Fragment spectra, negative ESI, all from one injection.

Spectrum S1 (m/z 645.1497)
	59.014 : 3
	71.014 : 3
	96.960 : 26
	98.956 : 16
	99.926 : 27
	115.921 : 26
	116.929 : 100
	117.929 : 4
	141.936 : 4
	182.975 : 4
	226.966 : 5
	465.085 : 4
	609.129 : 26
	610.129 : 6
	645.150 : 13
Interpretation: No annotation. Energy setting: 27.5.

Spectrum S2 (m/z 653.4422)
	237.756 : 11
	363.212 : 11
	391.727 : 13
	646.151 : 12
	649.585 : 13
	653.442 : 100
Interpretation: Not annotated. Energy setting: 27.5.

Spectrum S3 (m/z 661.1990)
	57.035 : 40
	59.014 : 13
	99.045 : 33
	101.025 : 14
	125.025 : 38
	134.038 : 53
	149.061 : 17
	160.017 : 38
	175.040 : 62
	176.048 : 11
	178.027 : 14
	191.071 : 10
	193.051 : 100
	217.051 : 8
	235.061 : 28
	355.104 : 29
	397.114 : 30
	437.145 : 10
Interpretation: Likely formula C28H38O18 ([M-H]-, ion C28H37O18-). Confidence 1.00. Energy setting: 27.5.
Peaks: m/z 57.035 C3H5O- | m/z 59.014 C2H3O2- | m/z 99.045 C5H7O2- | m/z 101.025 C4H5O3- | m/z 125.025 C6H5O3- | m/z 134.038 C8H6O2-• | m/z 149.061 C9H9O2- | m/z 175.040 C10H7O3- | m/z 176.048 C10H8O3-• | m/z 178.027 C9H6O4-• | m/z 191.071 C11H11O3- | m/z 193.051 C10H9O4- | m/z 217.051 C12H9O4- | m/z 235.061 C12H11O5- | m/z 355.104 C16H19O9- | m/z 397.114 C18H21O10- | m/z 437.145 C21H25O10-

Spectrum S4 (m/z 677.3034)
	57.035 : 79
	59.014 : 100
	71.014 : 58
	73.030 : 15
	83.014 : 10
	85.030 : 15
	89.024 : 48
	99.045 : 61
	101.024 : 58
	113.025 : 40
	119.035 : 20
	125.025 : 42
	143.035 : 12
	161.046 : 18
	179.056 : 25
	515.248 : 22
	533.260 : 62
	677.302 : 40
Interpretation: The ion is C31H49O16-. Confidence 0.99. Energy setting: 27.5.
Peaks: m/z 57.035 C3H5O- | m/z 59.014 C2H3O2- | m/z 71.014 C3H3O2- | m/z 73.030 C3H5O2- | m/z 83.014 C4H3O2- | m/z 85.030 C4H5O2- | m/z 89.024 C3H5O3- | m/z 99.045 C5H7O2- | m/z 101.024 C4H5O3- | m/z 113.025 C5H5O3- | m/z 119.035 C4H7O4- | m/z 125.025 C6H5O3- | m/z 143.035 C6H7O4- | m/z 161.046 C6H9O5- | m/z 179.056 C6H11O6- | m/z 533.260 C25H41O12- (C6H8O4 lost) | m/z 677.302 C31H49O16- (precursor)

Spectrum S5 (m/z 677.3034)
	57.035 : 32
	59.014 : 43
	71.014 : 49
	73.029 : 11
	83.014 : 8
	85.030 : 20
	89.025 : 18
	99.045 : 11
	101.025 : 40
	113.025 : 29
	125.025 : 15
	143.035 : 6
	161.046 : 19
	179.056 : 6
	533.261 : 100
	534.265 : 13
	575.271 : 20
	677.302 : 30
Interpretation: The ion is C31H49O16-. Confidence 0.99. Energy setting: 27.5.
Peaks: m/z 57.035 C3H5O- | m/z 59.014 C2H3O2- | m/z 71.014 C3H3O2- | m/z 73.029 C3H5O2- | m/z 83.014 C4H3O2- | m/z 85.030 C4H5O2- | m/z 89.025 C3H5O3- | m/z 99.045 C5H7O2- | m/z 101.025 C4H5O3- | m/z 113.025 C5H5O3- | m/z 125.025 C6H5O3- | m/z 143.035 C6H7O4- | m/z 161.046 C6H9O5- | m/z 179.056 C6H11O6- | m/z 533.261 C25H41O12- (C6H8O4 lost) | m/z 575.271 C27H43O13- (C4H6O3 lost) | m/z 677.302 C31H49O16- (precursor)
